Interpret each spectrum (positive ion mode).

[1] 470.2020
strong (>30%): 435.1590 421.1462 417.2006 [C19H31NO9+•] 417.1531 403.1391 [C21H23O8+ loss of CH9NO2] 389.1591 [C21H25O7+ loss of CH7NO3] 375.1445 [C20H23O7+ loss of C2H9NO3] 357.1332 [C20H21O6+ loss of C2H11NO4] 329.1388 [C19H21O5+ loss of C3H11NO5] 221.9585 220.9550 156.1022 [C8H14NO2+] 141.0546 [C7H9O3+] 81.0337 [C5H5O+]
Result: The ion is C22H32NO10+. Confidence 0.99. tR 381 s.

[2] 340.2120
strong (>30%): 322.2016 [C18H28NO4+ loss of H2O] 304.1909 [C18H26NO3+ loss of 2 H2O] 91.0543 [C7H7+]
medium (5-30%): 305.1384 286.1805 [C18H24NO2+ loss of 3 H2O] 145.1013 [C11H13+ loss of C7H17NO5] 131.0856 [C10H11+] 129.0700 [C10H9+] 119.0856 [C9H11+] 117.0699 [C9H9+] 107.0492 [C7H7O+] 105.0700 [C8H9+] 93.0700 [C7H9+] 79.0545 [C6H7+]
Result: The ion is C18H30NO5+. Confidence 1.00. tR 382 s.

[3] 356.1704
strong (>30%): 339.1440 [C17H23O7+ loss of NH3] 324.1448 [C16H22NO6+ loss of CH4O] 321.1702 321.1335 [C17H21O6+ loss of H2O + NH3] 307.1180 [C16H19O6+ loss of CH7NO] 303.1595 296.1496 [C15H22NO5+ loss of C2H4O2] 293.1388 [C16H21O5+ loss of CH5NO2] 289.1074 [C16H17O5+ loss of CH9NO2] 279.1231 [C15H19O5+ loss of C2H7NO2] 261.1125 [C15H17O4+ loss of C2H9NO3] 254.1389 [C13H20NO4+ loss of C4H6O3] 250.1078 [C13H16NO4+ loss of C4H10O3] 222.1127 [C12H16NO3+ loss of C5H10O4]
Result: The ion is C17H26NO7+. Confidence 1.00. tR 383 s.

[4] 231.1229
strong (>30%): 167.0704 [C9H11O3+ loss of C2H8O2] 139.0754 [C8H11O2+ loss of C3H8O3]
medium (5-30%): 199.0965 [C10H15O4+ loss of CH4O] 185.0810 [C9H13O4+ loss of C2H6O] 171.1017 [C9H15O3+ loss of C2H4O2] 121.0648 [C8H9O+ loss of C3H10O4] 111.0805 [C7H11O+ loss of C4H8O4] 93.0700 [C7H9+ loss of C4H10O5]
weak (<5%): 171.0442 157.0862 153.0911 [C9H13O2+ loss of C2H6O3] 149.0598 115.0390 83.0857
Result: Likely formula C11H18O5 ([M+H]+, ion C11H19O5+). Confidence 0.99. tR 384 s.
Ranked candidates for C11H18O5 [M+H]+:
- dimethyl 4-oxononanedioate, COC(=O)CCCCC(=O)CCC(=O)OC, p=18%
- none of these, p=82%

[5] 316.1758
strong (>30%): 229.1827 149.0598 [C9H9O2+ loss of C6H17NO4]
medium (5-30%): 214.1591 105.0335 [C7H5O+]
weak (<5%): 299.1490 281.1387 267.1229 249.1125 221.1175 203.1067 153.0911 125.0961 123.0805 113.0598
Result: Likely formula C15H22O6 ([M+NH4]+, ion C15H26NO6+). Confidence 0.99. tR 385 s.
Ranked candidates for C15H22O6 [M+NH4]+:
- 2-[2-[2-(2-hydroxyethoxy)ethoxy]ethoxy]ethyl benzoate, O=C(OCCOCCOCCOCCO)c1ccccc1, p=46%
- none of these, p=54%

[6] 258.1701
strong (>30%): 241.1437 [C13H21O4+ loss of NH3] 223.1331 [C13H19O3+ loss of H2O + NH3] 113.0598 [C6H9O2+ loss of C7H15NO2] 111.0806 [C7H11O+ loss of C6H13NO3]
medium (5-30%): 258.1700 [precursor] 205.1225 [C13H17O2+ loss of 2 H2O + NH3] 195.1381 [C12H19O2+ loss of CH5NO2] 177.1276 [C12H17O+ loss of CH7NO3] 121.1013 [C9H13+ loss of C4H11NO4]
weak (<5%): 163.0754 159.1169 119.0855 93.0700 85.0650
Result: The ion is C13H24NO4+. Confidence 1.00. tR 392 s.

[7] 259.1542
strong (>30%): 259.1541 [precursor] 203.1279 [C10H19O4+ loss of C3H4O] 189.1123 [C9H17O4+ loss of C4H6O] 125.0962 [C8H13O+ loss of C5H10O4] 107.0856 [C8H11+ loss of C5H12O5] 97.1013 [C7H13+ loss of C6H10O5]
medium (5-30%): 224.1366 171.1019 [C9H15O3+ loss of C4H8O2] 153.0912 [C9H13O2+ loss of C4H10O3] 135.0806 [C9H11O+ loss of C4H12O4] 114.0632 113.0598 [C6H9O2+ loss of C7H14O3] 93.0700 [C7H9+ loss of C6H14O5] 83.0857 [C6H11+ loss of C7H12O5]
Result: The ion is C13H23O5+. Confidence 1.00. tR 393 s.

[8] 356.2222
strong (>30%): 356.2221 [precursor]
medium (5-30%): 296.2012 [C20H26NO+ loss of C2H4O2] 269.2140 [C19H27N+•] 254.1905 [C18H24N+ loss of C4H6O3] 240.1749 [C17H22N+ loss of C5H8O3]
weak (<5%): 339.1438 324.1453 321.1697 321.1332 307.1176 293.1382 268.2061 [C19H26N+ loss of C3H4O3] 261.1123 216.1749 [C15H22N+ loss of C7H8O3]
Result: The ion is C22H30NO3+. Confidence 0.91. tR 396 s.

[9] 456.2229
strong (>30%): 421.1868 [C22H29O8+ loss of H2O + NH3] 421.1458 407.1333 403.1760 [C22H27O7+ loss of 2 H2O + NH3] 389.1605 [C21H25O7+ loss of CH9NO2] 389.1218 375.1815 [C21H27O6+ loss of CH7NO3] 371.1492 [C21H23O6+ loss of CH11NO3] 361.1658 [C20H25O6+ loss of C2H9NO3] 361.1279 [C19H21O7+ loss of C3H13NO2] 343.1548 [C20H23O5+ loss of C2H11NO4] 329.1390 [C19H21O5+ loss of C3H13NO4] 315.1230 283.1329
Result: Likely formula C22H30O9 ([M+NH4]+, ion C22H34NO9+). Confidence 0.99. tR 396 s.

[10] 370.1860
strong (>30%): 353.1598 [C18H25O7+ loss of NH3] 335.1862 335.1492 [C18H23O6+ loss of H2O + NH3] 321.1337 [C17H21O6+ loss of CH7NO] 317.1384 [C18H21O5+ loss of 2 H2O + NH3] 307.1542 [C17H23O5+ loss of CH5NO2] 303.1230 [C17H19O5+ loss of CH9NO2] 293.1387 [C16H21O5+ loss of C2H7NO2] 289.1439 [C17H21O4+ loss of CH7NO3] 275.1280 [C16H19O4+ loss of C2H9NO3] 257.1175 [C16H17O3+ loss of C2H11NO4] 243.1019 [C15H15O3+ loss of C3H13NO4] 229.1224 [C15H17O2+ loss of C3H11NO5] 215.1071
Result: The ion is C18H28NO7+. Confidence 1.00. tR 397 s.

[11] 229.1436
strong (>30%): 179.1068 [C11H15O2+ loss of CH6O2] 171.1017 [C9H15O3+ loss of C3H6O] 161.0963 [C11H13O+ loss of CH8O3] 155.1068 [C9H15O2+ loss of C3H6O2] 143.1068 [C8H15O2+ loss of C4H6O2] 139.0754 [C8H11O2+ loss of C4H10O2] 137.0962 [C9H13O+ loss of C3H8O3] 133.1013 [C10H13+ loss of C2H8O4] 119.0856 [C9H11+ loss of C3H10O4] 111.0805 [C7H11O+ loss of C5H10O3] 93.0700 [C7H9+ loss of C5H12O4] 83.0857 [C6H11+ loss of C6H10O4]
medium (5-30%): 97.0649 [C6H9O+ loss of C6H12O3] 95.0492 [C6H7O+ loss of C6H14O3]
Result: Likely formula C12H20O4 ([M+H]+, ion C12H21O4+). Confidence 0.90. tR 399 s.

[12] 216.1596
strong (>30%): 184.1333 [C10H18NO2+ loss of CH4O] 139.1118 [C9H15O+ loss of C2H7NO2] 121.1013 [C9H13+ loss of C2H9NO3]
medium (5-30%): 166.1227 [C10H16NO+ loss of CH6O2] 156.1384 [C9H18NO+ loss of C2H4O2] 149.0963 [C10H13O+ loss of CH9NO2] 138.1278 [C9H16N+ loss of C2H6O3] 97.1013 [C7H13+ loss of C4H9NO3] 93.0700 [C7H9+ loss of C4H13NO3] 81.0701 [C6H9+ loss of C5H13NO3]
weak (<5%): 138.0996 131.0856 [C10H11+ loss of CH11NO3] 111.1169 [C8H15+ loss of C3H7NO3] 97.0649 [C6H9O+ loss of C5H13NO2]
Result: Likely formula C11H21NO3 ([M+H]+, ion C11H22NO3+). Class: Fatty Acyls. Confidence 1.00. tR 400 s.

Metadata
Acquired on: Q Exactive
Study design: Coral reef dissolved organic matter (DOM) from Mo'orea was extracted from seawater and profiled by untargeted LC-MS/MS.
Sample metadata: run type: standard; method: Q Exactive LC-MS/MS, PPL extract
Data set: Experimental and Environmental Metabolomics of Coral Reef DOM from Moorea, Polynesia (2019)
